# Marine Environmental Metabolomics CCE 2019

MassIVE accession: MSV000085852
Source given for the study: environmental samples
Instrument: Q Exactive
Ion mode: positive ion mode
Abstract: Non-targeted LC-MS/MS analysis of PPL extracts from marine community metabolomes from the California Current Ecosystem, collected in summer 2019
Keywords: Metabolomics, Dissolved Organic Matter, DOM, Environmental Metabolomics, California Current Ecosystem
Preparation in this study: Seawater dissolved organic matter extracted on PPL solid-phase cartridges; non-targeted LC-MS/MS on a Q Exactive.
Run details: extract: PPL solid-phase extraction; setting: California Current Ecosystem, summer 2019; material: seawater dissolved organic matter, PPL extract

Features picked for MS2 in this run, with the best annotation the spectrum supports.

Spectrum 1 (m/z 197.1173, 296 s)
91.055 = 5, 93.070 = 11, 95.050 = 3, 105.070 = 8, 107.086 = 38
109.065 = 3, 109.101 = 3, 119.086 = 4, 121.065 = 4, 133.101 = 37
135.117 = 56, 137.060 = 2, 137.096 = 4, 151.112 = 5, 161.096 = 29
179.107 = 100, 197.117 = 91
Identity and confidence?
Level 2: Loliolide | C11H16O3 | [M+H]+ | C1(C)(C)CC(O)CC2(C)OC(=O)C=C12.
Peaks:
m/z 91.055 C7H7+ (loss of C4H10O3)
m/z 93.070 C7H9+ (loss of C4H8O3)
m/z 95.050 C6H7O+ (loss of C5H10O2)
m/z 105.070 C8H9+ (loss of C3H8O3)
m/z 107.086 C8H11+ (loss of C3H6O3)
m/z 109.065 C7H9O+ (loss of C4H8O2)
m/z 109.101 C8H13+ (loss of C3H4O3)
m/z 119.086 C9H11+ (loss of C2H6O3)
m/z 121.065 C8H9O+ (loss of C3H8O2)
m/z 135.117 C10H15+ (loss of CH2O3)
m/z 137.060 C8H9O2+ (loss of C3H8O)
m/z 137.096 C9H13O+ (loss of C2H4O2)
m/z 151.112 C10H15O+ (loss of CH2O2)
m/z 161.096 C11H13O+ (loss of 2 H2O)
m/z 179.107 C11H15O2+ (loss of H2O)
m/z 197.117 precursor

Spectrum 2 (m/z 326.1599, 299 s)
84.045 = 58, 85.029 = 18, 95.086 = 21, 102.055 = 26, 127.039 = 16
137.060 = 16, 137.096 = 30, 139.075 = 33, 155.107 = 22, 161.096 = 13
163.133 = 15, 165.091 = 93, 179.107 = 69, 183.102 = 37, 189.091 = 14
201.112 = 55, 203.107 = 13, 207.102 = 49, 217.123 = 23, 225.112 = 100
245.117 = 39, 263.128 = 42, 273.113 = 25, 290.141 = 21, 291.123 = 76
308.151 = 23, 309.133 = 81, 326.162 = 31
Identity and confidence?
The ion is C16H24NO6+. Confidence 1.00.
Peaks:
m/z 84.045 C4H6NO+
m/z 85.029 C4H5O2+
m/z 95.086 C7H11+
m/z 102.055 C4H8NO2+
m/z 127.039 C6H7O3+ (loss of C10H17NO3)
m/z 137.060 C8H9O2+ (loss of C8H15NO4)
m/z 137.096 C9H13O+ (loss of C7H11NO5)
m/z 139.075 C8H11O2+ (loss of C8H13NO4)
m/z 155.107 C9H15O2+ (loss of C7H9NO4)
m/z 161.096 C11H13O+ (loss of C5H11NO5)
m/z 163.133 C8H19O3+ (loss of C8H5NO3)
m/z 165.091 C10H13O2+ (loss of C6H11NO4)
m/z 179.107 C11H15O2+ (loss of C5H9NO4)
m/z 183.102 C10H15O3+ (loss of C6H9NO3)
m/z 189.091 C12H13O2+ (loss of C4H11NO4)
m/z 201.112 C10H17O4+ (loss of C6H7NO2)
m/z 203.107 C13H15O2+ (loss of C3H9NO4)
m/z 207.102 C12H15O3+ (loss of C4H9NO3)
m/z 217.123 C14H17O2+ (loss of C2H7NO4)
m/z 225.112 C12H17O4+ (loss of C4H7NO2)
m/z 245.117 C15H17O3+ (loss of CH7NO3)
m/z 263.128 C15H19O4+ (loss of CH5NO2)
m/z 273.113 C16H17O4+ (loss of 2 H2O + NH3)
m/z 290.141 C16H20NO4+ (loss of 2 H2O)
m/z 291.123 C16H19O5+ (loss of H2O + NH3)
m/z 308.151 C16H22NO5+ (loss of H2O)
m/z 326.162 precursor

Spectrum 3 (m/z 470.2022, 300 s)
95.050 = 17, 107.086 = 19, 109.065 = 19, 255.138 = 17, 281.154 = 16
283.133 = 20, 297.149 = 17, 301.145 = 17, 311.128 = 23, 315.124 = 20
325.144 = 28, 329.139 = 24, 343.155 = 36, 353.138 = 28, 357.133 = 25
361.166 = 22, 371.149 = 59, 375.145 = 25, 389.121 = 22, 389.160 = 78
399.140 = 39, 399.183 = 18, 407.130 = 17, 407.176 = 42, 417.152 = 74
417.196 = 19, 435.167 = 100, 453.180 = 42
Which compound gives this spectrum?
Likely formula C22H28O10 ([M+NH4]+, ion C22H32NO10+). Confidence 0.95.
Peaks:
m/z 95.050 C6H7O+
m/z 107.086 C8H11+
m/z 109.065 C7H9O+
m/z 255.138 C17H19O2+
m/z 281.154 C19H21O2+ (loss of C3H11NO8)
m/z 297.149 C19H21O3+ (loss of C3H11NO7)
m/z 301.145 C18H21O4+ (loss of C4H11NO6)
m/z 311.128 C19H19O4+ (loss of C3H13NO6)
m/z 325.144 C20H21O4+ (loss of C2H11NO6)
m/z 329.139 C19H21O5+ (loss of C3H11NO5)
m/z 343.155 C20H23O5+ (loss of C2H9NO5)
m/z 361.166 C20H25O6+ (loss of C2H7NO4)
m/z 371.149 C21H23O6+ (loss of CH9NO4)
m/z 375.145 C20H23O7+ (loss of C2H9NO3)
m/z 389.160 C21H25O7+ (loss of CH7NO3)
m/z 435.167 C22H27O9+ (loss of H2O + NH3)

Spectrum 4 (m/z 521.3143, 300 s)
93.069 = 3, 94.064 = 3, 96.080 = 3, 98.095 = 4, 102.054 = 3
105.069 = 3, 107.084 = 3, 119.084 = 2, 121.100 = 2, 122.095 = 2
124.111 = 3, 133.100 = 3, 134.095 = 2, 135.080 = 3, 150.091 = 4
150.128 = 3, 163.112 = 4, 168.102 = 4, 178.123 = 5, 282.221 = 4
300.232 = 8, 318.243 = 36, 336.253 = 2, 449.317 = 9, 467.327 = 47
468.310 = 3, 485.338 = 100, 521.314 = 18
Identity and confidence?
No confident match or formula.

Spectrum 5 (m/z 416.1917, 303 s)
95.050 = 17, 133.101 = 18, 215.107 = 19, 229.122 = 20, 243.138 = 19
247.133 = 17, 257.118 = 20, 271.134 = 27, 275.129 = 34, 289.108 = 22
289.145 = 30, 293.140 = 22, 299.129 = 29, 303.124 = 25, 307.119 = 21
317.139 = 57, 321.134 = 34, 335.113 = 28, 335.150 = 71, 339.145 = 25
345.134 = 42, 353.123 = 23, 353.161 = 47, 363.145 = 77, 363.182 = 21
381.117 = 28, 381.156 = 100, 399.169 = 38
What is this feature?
Likely formula C19H26O9 ([M+NH4]+, ion C19H30NO9+). Confidence 0.90.
Peaks:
m/z 95.050 C6H7O+
m/z 215.107 C14H15O2+
m/z 243.138 C16H19O2+ (loss of C3H11NO7)
m/z 247.133 C15H19O3+ (loss of C4H11NO6)
m/z 257.118 C16H17O3+ (loss of C3H13NO6)
m/z 271.134 C17H19O3+ (loss of C2H11NO6)
m/z 275.129 C16H19O4+ (loss of C3H11NO5)
m/z 289.108 C16H17O5+ (loss of C3H13NO4)
m/z 289.145 C17H21O4+ (loss of C2H9NO5)
m/z 293.140 C16H21O5+ (loss of C3H9NO4)
m/z 299.129 C18H19O4+ (loss of CH11NO5)
m/z 303.124 C17H19O5+ (loss of C2H11NO4)
m/z 307.119 C16H19O6+ (loss of C3H11NO3)
m/z 317.139 C18H21O5+ (loss of CH9NO4)
m/z 321.134 C17H21O6+ (loss of C2H9NO3)
m/z 335.113 C17H19O7+ (loss of C2H11NO2)
m/z 335.150 C18H23O6+ (loss of CH7NO3)
m/z 339.145 C17H23O7+ (loss of C2H7NO2)
m/z 345.134 C19H21O6+ (loss of H9NO3)
m/z 353.161 C18H25O7+ (loss of CH5NO2)
m/z 363.145 C19H23O7+ (loss of 2 H2O + NH3)
m/z 381.156 C19H25O8+ (loss of H2O + NH3)

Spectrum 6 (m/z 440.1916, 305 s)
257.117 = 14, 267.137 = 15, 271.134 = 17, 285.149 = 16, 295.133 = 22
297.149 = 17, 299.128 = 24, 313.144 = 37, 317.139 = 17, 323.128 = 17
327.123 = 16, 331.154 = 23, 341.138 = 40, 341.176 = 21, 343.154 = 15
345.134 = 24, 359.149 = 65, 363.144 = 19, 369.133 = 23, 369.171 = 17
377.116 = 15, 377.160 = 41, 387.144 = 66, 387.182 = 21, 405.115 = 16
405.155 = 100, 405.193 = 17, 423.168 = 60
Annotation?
Likely formula C21H26O9 ([M+NH4]+, ion C21H30NO9+). Confidence 0.96.
Peaks:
m/z 271.134 C17H19O3+ (loss of C4H11NO6)
m/z 285.149 C18H21O3+ (loss of C3H9NO6)
m/z 295.133 C19H19O3+ (loss of C2H11NO6)
m/z 297.149 C19H21O3+ (loss of C2H9NO6)
m/z 299.128 C18H19O4+ (loss of C3H11NO5)
m/z 313.144 C19H21O4+ (loss of C2H9NO5)
m/z 317.139 C18H21O5+ (loss of C3H9NO4)
m/z 323.128 C20H19O4+ (loss of CH11NO5)
m/z 331.154 C19H23O5+ (loss of C2H7NO4)
m/z 345.134 C19H21O6+ (loss of C2H9NO3)
m/z 359.149 C20H23O6+ (loss of CH7NO3)
m/z 377.160 C20H25O7+ (loss of CH5NO2)
m/z 405.155 C21H25O8+ (loss of H2O + NH3)
m/z 423.168 C21H27O9+ (loss of NH3)

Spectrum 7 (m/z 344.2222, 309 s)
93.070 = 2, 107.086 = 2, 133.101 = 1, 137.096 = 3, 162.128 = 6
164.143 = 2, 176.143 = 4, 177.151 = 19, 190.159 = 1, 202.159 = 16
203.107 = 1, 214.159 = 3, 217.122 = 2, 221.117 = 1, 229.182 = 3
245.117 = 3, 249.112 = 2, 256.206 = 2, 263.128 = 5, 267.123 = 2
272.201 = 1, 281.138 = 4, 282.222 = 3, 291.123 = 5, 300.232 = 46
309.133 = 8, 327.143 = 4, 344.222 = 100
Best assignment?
The ion is C21H30NO3+. Confidence 0.94.
Peaks:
m/z 137.096 C9H13O+
m/z 162.128 C11H16N+ (loss of C10H14O3)
m/z 164.143 C11H18N+ (loss of C10H12O3)
m/z 176.143 C12H18N+ (loss of C9H12O3)
m/z 177.151 C12H19N+•
m/z 202.159 C14H20N+ (loss of C7H10O3)
m/z 214.159 C15H20N+ (loss of C6H10O3)
m/z 217.122 C14H17O2+ (loss of C7H13NO)
m/z 245.117 C15H17O3+ (loss of C6H13N)
m/z 256.206 C18H26N+ (loss of C3H4O3)
m/z 300.232 C20H30NO+ (loss of CO2)
m/z 344.222 precursor

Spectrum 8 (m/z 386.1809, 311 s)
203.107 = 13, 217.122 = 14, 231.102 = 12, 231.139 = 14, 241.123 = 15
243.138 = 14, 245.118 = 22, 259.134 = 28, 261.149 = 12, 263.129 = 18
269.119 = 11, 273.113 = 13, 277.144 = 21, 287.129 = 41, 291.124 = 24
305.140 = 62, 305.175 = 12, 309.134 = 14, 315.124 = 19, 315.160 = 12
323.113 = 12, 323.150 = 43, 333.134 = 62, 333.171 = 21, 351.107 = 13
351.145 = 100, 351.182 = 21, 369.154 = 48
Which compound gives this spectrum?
Likely formula C18H24O8 ([M+NH4]+, ion C18H28NO8+). Confidence 0.99.
Peaks:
m/z 203.107 C13H15O2+ (loss of C5H13NO6)
m/z 217.122 C14H17O2+ (loss of C4H11NO6)
m/z 231.139 C15H19O2+ (loss of C3H9NO6)
m/z 241.123 C16H17O2+ (loss of C2H11NO6)
m/z 243.138 C16H19O2+ (loss of C2H9NO6)
m/z 245.118 C15H17O3+ (loss of C3H11NO5)
m/z 259.134 C16H19O3+ (loss of C2H9NO5)
m/z 261.149 C16H21O3+ (loss of C2H7NO5)
m/z 263.129 C15H19O4+ (loss of C3H9NO4)
m/z 269.119 C17H17O3+ (loss of CH11NO5)
m/z 273.113 C16H17O4+ (loss of C2H11NO4)
m/z 277.144 C16H21O4+ (loss of C2H7NO4)
m/z 287.129 C17H19O4+ (loss of CH9NO4)
m/z 291.124 C16H19O5+ (loss of C2H9NO3)
m/z 305.140 C17H21O5+ (loss of CH7NO3)
m/z 309.134 C16H21O6+ (loss of C2H7NO2)
m/z 315.124 C18H19O5+ (loss of H9NO3)
m/z 323.113 C16H19O7+ (loss of C2H9NO)
m/z 323.150 C17H23O6+ (loss of CH5NO2)
m/z 333.134 C18H21O6+ (loss of 2 H2O + NH3)
m/z 351.145 C18H23O7+ (loss of H2O + NH3)
m/z 369.154 C18H25O8+ (loss of NH3)

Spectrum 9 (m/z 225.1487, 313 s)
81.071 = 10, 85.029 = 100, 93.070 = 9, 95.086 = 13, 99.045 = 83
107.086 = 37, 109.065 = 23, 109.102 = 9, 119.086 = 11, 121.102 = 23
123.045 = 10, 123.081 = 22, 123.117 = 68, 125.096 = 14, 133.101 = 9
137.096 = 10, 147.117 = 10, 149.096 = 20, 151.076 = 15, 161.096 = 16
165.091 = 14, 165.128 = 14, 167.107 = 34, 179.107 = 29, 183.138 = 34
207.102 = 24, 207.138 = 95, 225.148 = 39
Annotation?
The ion is C13H21O3+. Confidence 1.00.
Peaks:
m/z 81.071 C6H9+ (loss of C7H12O3)
m/z 85.029 C4H5O2+ (loss of C9H16O)
m/z 93.070 C7H9+ (loss of C6H12O3)
m/z 95.086 C7H11+ (loss of C6H10O3)
m/z 99.045 C5H7O2+ (loss of C8H14O)
m/z 107.086 C8H11+ (loss of C5H10O3)
m/z 109.065 C7H9O+ (loss of C6H12O2)
m/z 109.102 C8H13+ (loss of C5H8O3)
m/z 119.086 C9H11+ (loss of C4H10O3)
m/z 121.102 C9H13+ (loss of C4H8O3)
m/z 123.045 C7H7O2+ (loss of C6H14O)
m/z 123.081 C8H11O+ (loss of C5H10O2)
m/z 123.117 C9H15+ (loss of C4H6O3)
m/z 125.096 C8H13O+ (loss of C5H8O2)
m/z 137.096 C9H13O+ (loss of C4H8O2)
m/z 147.117 C11H15+ (loss of C2H6O3)
m/z 149.096 C10H13O+ (loss of C3H8O2)
m/z 151.076 C9H11O2+ (loss of C4H10O)
m/z 161.096 C11H13O+ (loss of C2H8O2)
m/z 165.091 C10H13O2+ (loss of C3H8O)
m/z 165.128 C11H17O+ (loss of C2H4O2)
m/z 167.107 C10H15O2+ (loss of C3H6O)
m/z 179.107 C11H15O2+ (loss of C2H6O)
m/z 183.138 C11H19O2+ (loss of C2H2O)
m/z 207.138 C13H19O2+ (loss of H2O)
m/z 225.148 precursor

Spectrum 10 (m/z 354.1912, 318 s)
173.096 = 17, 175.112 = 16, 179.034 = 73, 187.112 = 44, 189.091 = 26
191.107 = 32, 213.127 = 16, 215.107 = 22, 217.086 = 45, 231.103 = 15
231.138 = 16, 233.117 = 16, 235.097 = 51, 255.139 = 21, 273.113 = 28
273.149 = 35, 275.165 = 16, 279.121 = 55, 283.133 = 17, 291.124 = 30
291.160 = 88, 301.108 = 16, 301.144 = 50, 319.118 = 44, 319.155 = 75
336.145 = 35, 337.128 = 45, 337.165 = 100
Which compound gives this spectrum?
Likely formula C18H24O6 ([M+NH4]+, ion C18H28NO6+). Confidence 0.99.
Peaks:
m/z 173.096 C12H13O+ (loss of C6H15NO5)
m/z 175.112 C12H15O+ (loss of C6H13NO5)
m/z 179.034 C9H7O4+ (loss of C9H21NO2)
m/z 187.112 C13H15O+ (loss of C5H13NO5)
m/z 189.091 C12H13O2+ (loss of C6H15NO4)
m/z 191.107 C12H15O2+ (loss of C6H13NO4)
m/z 213.127 C15H17O+ (loss of C3H11NO5)
m/z 231.138 C15H19O2+ (loss of C3H9NO4)
m/z 233.117 C14H17O3+ (loss of C4H11NO3)
m/z 235.097 C13H15O4+ (loss of C5H13NO2)
m/z 255.139 C17H19O2+ (loss of CH9NO4)
m/z 273.113 C16H17O4+ (loss of C2H11NO2)
m/z 273.149 C17H21O3+ (loss of CH7NO3)
m/z 275.165 C17H23O3+ (loss of CH5NO3)
m/z 291.124 C16H19O5+ (loss of C2H9NO)
m/z 291.160 C17H23O4+ (loss of CH5NO2)
m/z 301.144 C18H21O4+ (loss of 2 H2O + NH3)
m/z 319.155 C18H23O5+ (loss of H2O + NH3)
m/z 337.165 C18H25O6+ (loss of NH3)

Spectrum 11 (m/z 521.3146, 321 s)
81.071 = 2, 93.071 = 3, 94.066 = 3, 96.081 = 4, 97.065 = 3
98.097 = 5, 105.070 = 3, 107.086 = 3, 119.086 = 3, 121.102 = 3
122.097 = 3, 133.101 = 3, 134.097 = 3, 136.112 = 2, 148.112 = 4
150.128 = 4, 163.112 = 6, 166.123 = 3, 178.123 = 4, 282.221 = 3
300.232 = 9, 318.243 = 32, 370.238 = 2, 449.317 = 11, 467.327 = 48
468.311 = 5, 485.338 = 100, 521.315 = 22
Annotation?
Not annotated.

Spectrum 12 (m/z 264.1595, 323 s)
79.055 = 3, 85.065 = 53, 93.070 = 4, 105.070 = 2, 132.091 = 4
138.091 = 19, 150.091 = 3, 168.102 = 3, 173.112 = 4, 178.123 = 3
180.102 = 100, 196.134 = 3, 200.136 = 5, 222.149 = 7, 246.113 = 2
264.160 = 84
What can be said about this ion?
The ion is C15H22NO3+. Confidence 1.00.
Peaks:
m/z 85.065 C5H9O+ (loss of C10H13NO2)
m/z 138.091 C8H12NO+ (loss of C7H10O2)
m/z 180.102 C10H14NO2+ (loss of C5H8O)
m/z 222.149 C13H20NO2+ (loss of C2H2O)
m/z 264.160 precursor

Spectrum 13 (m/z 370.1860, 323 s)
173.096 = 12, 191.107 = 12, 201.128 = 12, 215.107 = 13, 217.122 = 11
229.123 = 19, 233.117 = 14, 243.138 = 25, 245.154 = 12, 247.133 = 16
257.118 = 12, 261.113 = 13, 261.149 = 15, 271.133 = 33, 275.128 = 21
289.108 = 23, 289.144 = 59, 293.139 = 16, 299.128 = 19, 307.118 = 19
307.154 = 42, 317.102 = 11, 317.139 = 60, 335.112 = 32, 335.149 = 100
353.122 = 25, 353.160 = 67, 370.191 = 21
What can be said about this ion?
Likely formula C18H24O7 ([M+NH4]+, ion C18H28NO7+). Confidence 0.99.
Peaks:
m/z 173.096 C12H13O+ (loss of C6H15NO6)
m/z 191.107 C12H15O2+ (loss of C6H13NO5)
m/z 201.128 C14H17O+ (loss of C4H11NO6)
m/z 217.122 C14H17O2+ (loss of C4H11NO5)
m/z 229.123 C15H17O2+ (loss of C3H11NO5)
m/z 233.117 C14H17O3+ (loss of C4H11NO4)
m/z 243.138 C16H19O2+ (loss of C2H9NO5)
m/z 245.154 C16H21O2+ (loss of C2H7NO5)
m/z 247.133 C15H19O3+ (loss of C3H9NO4)
m/z 257.118 C16H17O3+ (loss of C2H11NO4)
m/z 261.113 C15H17O4+ (loss of C3H11NO3)
m/z 261.149 C16H21O3+ (loss of C2H7NO4)
m/z 271.133 C17H19O3+ (loss of CH9NO4)
m/z 275.128 C16H19O4+ (loss of C2H9NO3)
m/z 289.108 C16H17O5+ (loss of C2H11NO2)
m/z 289.144 C17H21O4+ (loss of CH7NO3)
m/z 293.139 C16H21O5+ (loss of C2H7NO2)
m/z 299.128 C18H19O4+ (loss of H9NO3)
m/z 307.118 C16H19O6+ (loss of C2H9NO)
m/z 307.154 C17H23O5+ (loss of CH5NO2)
m/z 317.139 C18H21O5+ (loss of 2 H2O + NH3)
m/z 335.149 C18H23O6+ (loss of H2O + NH3)
m/z 353.160 C18H25O7+ (loss of NH3)
m/z 370.191 precursor

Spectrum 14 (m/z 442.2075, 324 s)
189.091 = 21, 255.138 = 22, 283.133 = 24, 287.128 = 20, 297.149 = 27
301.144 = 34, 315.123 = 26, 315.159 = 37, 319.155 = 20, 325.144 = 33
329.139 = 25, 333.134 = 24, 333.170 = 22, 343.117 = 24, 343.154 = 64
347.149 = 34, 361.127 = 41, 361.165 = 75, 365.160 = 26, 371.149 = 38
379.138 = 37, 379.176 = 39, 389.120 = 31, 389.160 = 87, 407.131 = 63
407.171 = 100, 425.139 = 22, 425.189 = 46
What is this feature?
Likely formula C21H28O9 ([M+NH4]+, ion C21H32NO9+). Confidence 0.98.
Peaks:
m/z 189.091 C12H13O2+
m/z 283.133 C18H19O3+ (loss of C3H13NO6)
m/z 297.149 C19H21O3+ (loss of C2H11NO6)
m/z 301.144 C18H21O4+ (loss of C3H11NO5)
m/z 315.123 C18H19O5+ (loss of C3H13NO4)
m/z 315.159 C19H23O4+ (loss of C2H9NO5)
m/z 319.155 C18H23O5+ (loss of C3H9NO4)
m/z 325.144 C20H21O4+ (loss of CH11NO5)
m/z 329.139 C19H21O5+ (loss of C2H11NO4)
m/z 333.134 C18H21O6+ (loss of C3H11NO3)
m/z 333.170 C19H25O5+ (loss of C2H7NO4)
m/z 343.154 C20H23O5+ (loss of CH9NO4)
m/z 347.149 C19H23O6+ (loss of C2H9NO3)
m/z 361.165 C20H25O6+ (loss of CH7NO3)
m/z 365.160 C19H25O7+ (loss of C2H7NO2)
m/z 371.149 C21H23O6+ (loss of H9NO3)
m/z 379.176 C20H27O7+ (loss of CH5NO2)
m/z 389.160 C21H25O7+ (loss of 2 H2O + NH3)
m/z 407.171 C21H27O8+ (loss of H2O + NH3)

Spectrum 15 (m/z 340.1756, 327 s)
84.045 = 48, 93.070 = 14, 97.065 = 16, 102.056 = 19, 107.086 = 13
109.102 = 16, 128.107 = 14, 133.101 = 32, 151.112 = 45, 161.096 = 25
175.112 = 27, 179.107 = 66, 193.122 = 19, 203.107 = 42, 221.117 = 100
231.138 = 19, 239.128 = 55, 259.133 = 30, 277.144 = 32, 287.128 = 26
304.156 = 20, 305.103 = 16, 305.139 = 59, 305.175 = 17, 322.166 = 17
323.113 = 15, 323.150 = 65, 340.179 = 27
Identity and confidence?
The ion is C17H26NO6+. Confidence 1.00.
Peaks:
m/z 84.045 C4H6NO+
m/z 93.070 C7H9+
m/z 97.065 C6H9O+
m/z 102.056 C4H8NO2+
m/z 107.086 C8H11+
m/z 109.102 C8H13+
m/z 128.107 C7H14NO+
m/z 151.112 C10H15O+ (loss of C7H11NO5)
m/z 161.096 C11H13O+ (loss of C6H13NO5)
m/z 175.112 C12H15O+ (loss of C5H11NO5)
m/z 179.107 C11H15O2+ (loss of C6H11NO4)
m/z 193.122 C12H17O2+ (loss of C5H9NO4)
m/z 203.107 C13H15O2+ (loss of C4H11NO4)
m/z 221.117 C13H17O3+ (loss of C4H9NO3)
m/z 231.138 C15H19O2+ (loss of C2H7NO4)
m/z 239.128 C13H19O4+ (loss of C4H7NO2)
m/z 259.133 C16H19O3+ (loss of CH7NO3)
m/z 277.144 C16H21O4+ (loss of CH5NO2)
m/z 287.128 C17H19O4+ (loss of 2 H2O + NH3)
m/z 304.156 C17H22NO4+ (loss of 2 H2O)
m/z 305.139 C17H21O5+ (loss of H2O + NH3)
m/z 322.166 C17H24NO5+ (loss of H2O)
m/z 323.150 C17H23O6+ (loss of NH3)
m/z 340.179 precursor

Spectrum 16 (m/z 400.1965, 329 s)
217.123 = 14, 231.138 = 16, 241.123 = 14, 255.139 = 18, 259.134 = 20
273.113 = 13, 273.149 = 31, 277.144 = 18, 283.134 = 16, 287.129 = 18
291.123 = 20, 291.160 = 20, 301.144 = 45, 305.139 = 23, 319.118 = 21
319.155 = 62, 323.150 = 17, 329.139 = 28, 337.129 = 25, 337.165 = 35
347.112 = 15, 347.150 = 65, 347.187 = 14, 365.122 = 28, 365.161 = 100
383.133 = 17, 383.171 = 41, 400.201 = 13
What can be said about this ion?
Likely formula C19H26O8 ([M+NH4]+, ion C19H30NO8+). Confidence 0.98.
Peaks:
m/z 217.123 C14H17O2+ (loss of C5H13NO6)
m/z 231.138 C15H19O2+ (loss of C4H11NO6)
m/z 241.123 C16H17O2+ (loss of C3H13NO6)
m/z 255.139 C17H19O2+ (loss of C2H11NO6)
m/z 259.134 C16H19O3+ (loss of C3H11NO5)
m/z 273.113 C16H17O4+ (loss of C3H13NO4)
m/z 273.149 C17H21O3+ (loss of C2H9NO5)
m/z 277.144 C16H21O4+ (loss of C3H9NO4)
m/z 283.134 C18H19O3+ (loss of CH11NO5)
m/z 287.129 C17H19O4+ (loss of C2H11NO4)
m/z 291.123 C16H19O5+ (loss of C3H11NO3)
m/z 291.160 C17H23O4+ (loss of C2H7NO4)
m/z 301.144 C18H21O4+ (loss of CH9NO4)
m/z 305.139 C17H21O5+ (loss of C2H9NO3)
m/z 319.118 C17H19O6+ (loss of C2H11NO2)
m/z 319.155 C18H23O5+ (loss of CH7NO3)
m/z 323.150 C17H23O6+ (loss of C2H7NO2)
m/z 329.139 C19H21O5+ (loss of H9NO3)
m/z 337.129 C17H21O7+ (loss of C2H9NO)
m/z 337.165 C18H25O6+ (loss of CH5NO2)
m/z 347.150 C19H23O6+ (loss of 2 H2O + NH3)
m/z 365.161 C19H25O7+ (loss of H2O + NH3)
m/z 383.171 C19H27O8+ (loss of NH3)
m/z 400.201 precursor

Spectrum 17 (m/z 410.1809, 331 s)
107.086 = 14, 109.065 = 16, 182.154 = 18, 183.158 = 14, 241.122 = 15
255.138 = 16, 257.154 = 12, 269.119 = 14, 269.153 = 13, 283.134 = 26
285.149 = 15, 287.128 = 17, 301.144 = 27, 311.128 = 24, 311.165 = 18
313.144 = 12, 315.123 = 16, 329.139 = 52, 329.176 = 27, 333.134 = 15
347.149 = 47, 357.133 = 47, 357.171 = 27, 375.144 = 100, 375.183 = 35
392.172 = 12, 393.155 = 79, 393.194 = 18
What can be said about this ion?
The ion is C20H28NO8+. Confidence 0.99.
Peaks:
m/z 107.086 C8H11+
m/z 109.065 C7H9O+
m/z 182.154 C11H20NO+
m/z 241.122 C16H17O2+ (loss of C4H11NO6)
m/z 255.138 C17H19O2+ (loss of C3H9NO6)
m/z 257.154 C17H21O2+ (loss of C3H7NO6)
m/z 283.134 C18H19O3+ (loss of C2H9NO5)
m/z 285.149 C18H21O3+ (loss of C2H7NO5)
m/z 287.128 C17H19O4+ (loss of C3H9NO4)
m/z 301.144 C18H21O4+ (loss of C2H7NO4)
m/z 311.128 C19H19O4+ (loss of CH9NO4)
m/z 313.144 C19H21O4+ (loss of CH7NO4)
m/z 315.123 C18H19O5+ (loss of C2H9NO3)
m/z 329.139 C19H21O5+ (loss of CH7NO3)
m/z 333.134 C18H21O6+ (loss of C2H7NO2)
m/z 357.133 C20H21O6+ (loss of 2 H2O + NH3)
m/z 375.144 C20H23O7+ (loss of H2O + NH3)
m/z 392.172 C20H26NO7+ (loss of H2O)
m/z 393.155 C20H25O8+ (loss of NH3)

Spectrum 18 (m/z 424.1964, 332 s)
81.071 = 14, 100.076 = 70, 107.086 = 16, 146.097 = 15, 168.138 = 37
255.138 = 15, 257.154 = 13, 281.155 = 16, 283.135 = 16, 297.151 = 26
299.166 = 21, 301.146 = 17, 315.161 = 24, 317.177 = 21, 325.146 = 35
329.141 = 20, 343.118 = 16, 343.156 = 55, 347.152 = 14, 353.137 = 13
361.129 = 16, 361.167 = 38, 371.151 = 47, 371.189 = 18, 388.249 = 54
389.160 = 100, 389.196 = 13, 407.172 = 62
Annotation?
The ion is C21H30NO8+. Confidence 0.98.
Peaks:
m/z 81.071 C6H9+
m/z 107.086 C8H11+
m/z 168.138 C10H18NO+
m/z 255.138 C17H19O2+ (loss of C4H11NO6)
m/z 257.154 C17H21O2+ (loss of C4H9NO6)
m/z 281.155 C19H21O2+ (loss of C2H9NO6)
m/z 283.135 C18H19O3+ (loss of C3H11NO5)
m/z 297.151 C19H21O3+ (loss of C2H9NO5)
m/z 301.146 C18H21O4+ (loss of C3H9NO4)
m/z 315.161 C19H23O4+ (loss of C2H7NO4)
m/z 317.177 C19H25O4+ (loss of C2H5NO4)
m/z 325.146 C20H21O4+ (loss of CH9NO4)
m/z 343.118 C19H19O6+ (loss of C2H11NO2)
m/z 343.156 C20H23O5+ (loss of CH7NO3)
m/z 361.129 C19H21O7+ (loss of C2H9NO)
m/z 361.167 C20H25O6+ (loss of CH5NO2)
m/z 371.151 C21H23O6+ (loss of 2 H2O + NH3)
m/z 389.160 C21H25O7+ (loss of H2O + NH3)
m/z 407.172 C21H27O8+ (loss of NH3)

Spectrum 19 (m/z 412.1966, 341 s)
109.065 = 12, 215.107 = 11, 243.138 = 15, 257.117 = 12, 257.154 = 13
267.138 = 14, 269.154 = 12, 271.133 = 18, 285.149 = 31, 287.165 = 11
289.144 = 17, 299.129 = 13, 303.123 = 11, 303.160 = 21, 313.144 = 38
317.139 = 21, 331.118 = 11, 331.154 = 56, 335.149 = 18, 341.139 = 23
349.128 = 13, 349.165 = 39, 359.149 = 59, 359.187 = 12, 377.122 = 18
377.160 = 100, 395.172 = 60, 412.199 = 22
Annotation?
Likely formula C20H26O8 ([M+NH4]+, ion C20H30NO8+). Confidence 0.98.
Peaks:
m/z 109.065 C7H9O+
m/z 215.107 C14H15O2+ (loss of C6H15NO6)
m/z 243.138 C16H19O2+ (loss of C4H11NO6)
m/z 257.154 C17H21O2+ (loss of C3H9NO6)
m/z 267.138 C18H19O2+ (loss of C2H11NO6)
m/z 269.154 C18H21O2+ (loss of C2H9NO6)
m/z 271.133 C17H19O3+ (loss of C3H11NO5)
m/z 285.149 C18H21O3+ (loss of C2H9NO5)
m/z 287.165 C18H23O3+ (loss of C2H7NO5)
m/z 289.144 C17H21O4+ (loss of C3H9NO4)
m/z 299.129 C18H19O4+ (loss of C2H11NO4)
m/z 303.123 C17H19O5+ (loss of C3H11NO3)
m/z 303.160 C18H23O4+ (loss of C2H7NO4)
m/z 313.144 C19H21O4+ (loss of CH9NO4)
m/z 317.139 C18H21O5+ (loss of C2H9NO3)
m/z 331.118 C18H19O6+ (loss of C2H11NO2)
m/z 331.154 C19H23O5+ (loss of CH7NO3)
m/z 335.149 C18H23O6+ (loss of C2H7NO2)
m/z 341.139 C20H21O5+ (loss of H9NO3)
m/z 349.165 C19H25O6+ (loss of CH5NO2)
m/z 359.149 C20H23O6+ (loss of 2 H2O + NH3)
m/z 377.160 C20H25O7+ (loss of H2O + NH3)
m/z 395.172 C20H27O8+ (loss of NH3)
m/z 412.199 precursor

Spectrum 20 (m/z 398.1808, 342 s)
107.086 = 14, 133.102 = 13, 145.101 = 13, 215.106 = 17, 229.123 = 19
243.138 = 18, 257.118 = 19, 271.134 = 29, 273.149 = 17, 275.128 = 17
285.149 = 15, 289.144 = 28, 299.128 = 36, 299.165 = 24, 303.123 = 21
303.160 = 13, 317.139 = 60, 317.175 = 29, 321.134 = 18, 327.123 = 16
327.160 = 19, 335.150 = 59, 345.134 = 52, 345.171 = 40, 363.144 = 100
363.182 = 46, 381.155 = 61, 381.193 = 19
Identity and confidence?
Likely formula C19H24O8 ([M+NH4]+, ion C19H28NO8+). Confidence 0.97.
Peaks:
m/z 107.086 C8H11+
m/z 229.123 C15H17O2+ (loss of C4H11NO6)
m/z 257.118 C16H17O3+ (loss of C3H11NO5)
m/z 271.134 C17H19O3+ (loss of C2H9NO5)
m/z 273.149 C17H21O3+ (loss of C2H7NO5)
m/z 275.128 C16H19O4+ (loss of C3H9NO4)
m/z 285.149 C18H21O3+ (loss of CH7NO5)
m/z 289.144 C17H21O4+ (loss of C2H7NO4)
m/z 299.128 C18H19O4+ (loss of CH9NO4)
m/z 303.123 C17H19O5+ (loss of C2H9NO3)
m/z 303.160 C18H23O4+ (loss of CH5NO4)
m/z 317.139 C18H21O5+ (loss of CH7NO3)
m/z 321.134 C17H21O6+ (loss of C2H7NO2)
m/z 327.123 C19H19O5+ (loss of H9NO3)
m/z 335.150 C18H23O6+ (loss of CH5NO2)
m/z 345.134 C19H21O6+ (loss of 2 H2O + NH3)
m/z 363.144 C19H23O7+ (loss of H2O + NH3)
m/z 381.155 C19H25O8+ (loss of NH3)

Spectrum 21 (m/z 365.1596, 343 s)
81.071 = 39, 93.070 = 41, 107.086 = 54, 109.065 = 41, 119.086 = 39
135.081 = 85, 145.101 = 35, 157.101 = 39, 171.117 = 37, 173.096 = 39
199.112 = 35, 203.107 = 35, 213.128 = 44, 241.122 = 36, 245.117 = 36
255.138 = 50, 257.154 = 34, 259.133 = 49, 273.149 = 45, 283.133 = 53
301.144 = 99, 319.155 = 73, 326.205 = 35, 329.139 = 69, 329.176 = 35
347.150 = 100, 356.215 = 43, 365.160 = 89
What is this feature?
The ion is C19H25O7+. Confidence 1.00.
Peaks:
m/z 81.071 C6H9+
m/z 93.070 C7H9+
m/z 107.086 C8H11+
m/z 109.065 C7H9O+
m/z 119.086 C9H11+
m/z 135.081 C9H11O+
m/z 157.101 C12H13+
m/z 171.117 C13H15+ (loss of C6H10O7)
m/z 173.096 C12H13O+ (loss of C7H12O6)
m/z 199.112 C14H15O+ (loss of C5H10O6)
m/z 203.107 C13H15O2+ (loss of C6H10O5)
m/z 213.128 C15H17O+ (loss of C4H8O6)
m/z 241.122 C16H17O2+ (loss of C3H8O5)
m/z 245.117 C15H17O3+ (loss of C4H8O4)
m/z 255.138 C17H19O2+ (loss of C2H6O5)
m/z 257.154 C17H21O2+ (loss of C2H4O5)
m/z 259.133 C16H19O3+ (loss of C3H6O4)
m/z 273.149 C17H21O3+ (loss of C2H4O4)
m/z 283.133 C18H19O3+ (loss of CH6O4)
m/z 301.144 C18H21O4+ (loss of CH2O2 + H2O)
m/z 319.155 C18H23O5+ (loss of CH2O2)
m/z 329.139 C19H21O5+ (loss of 2 H2O)
m/z 347.150 C19H23O6+ (loss of H2O)
m/z 365.160 precursor

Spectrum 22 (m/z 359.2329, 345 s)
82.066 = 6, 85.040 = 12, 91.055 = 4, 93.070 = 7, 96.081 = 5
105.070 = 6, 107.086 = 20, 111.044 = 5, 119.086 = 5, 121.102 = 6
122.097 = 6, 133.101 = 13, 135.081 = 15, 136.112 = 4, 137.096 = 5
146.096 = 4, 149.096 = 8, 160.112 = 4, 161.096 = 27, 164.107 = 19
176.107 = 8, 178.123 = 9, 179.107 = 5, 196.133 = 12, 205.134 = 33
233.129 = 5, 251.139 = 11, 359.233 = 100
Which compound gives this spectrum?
The ion is C21H31N2O3+. Confidence 0.93.
Peaks:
m/z 82.066 C5H8N+
m/z 85.040 C3H5N2O+
m/z 91.055 C7H7+
m/z 93.070 C7H9+
m/z 96.081 C6H10N+
m/z 105.070 C8H9+
m/z 107.086 C8H11+
m/z 111.044 C6H7O2+
m/z 119.086 C9H11+
m/z 121.102 C9H13+
m/z 122.097 C8H12N+
m/z 135.081 C9H11O+
m/z 136.112 C9H14N+
m/z 137.096 C9H13O+
m/z 146.096 C10H12N+
m/z 149.096 C10H13O+
m/z 160.112 C11H14N+ (loss of C10H17NO3)
m/z 161.096 C11H13O+ (loss of C10H18N2O2)
m/z 164.107 C10H14NO+ (loss of C11H17NO2)
m/z 176.107 C11H14NO+ (loss of C10H17NO2)
m/z 178.123 C11H16NO+ (loss of C10H15NO2)
m/z 179.107 C11H15O2+ (loss of C10H16N2O)
m/z 196.133 C11H18NO2+ (loss of C10H13NO)
m/z 205.134 C12H17N2O+ (loss of C9H14O2)
m/z 233.129 C13H17N2O2+ (loss of C8H14O)
m/z 251.139 C13H19N2O3+ (loss of C8H12)
m/z 359.233 precursor
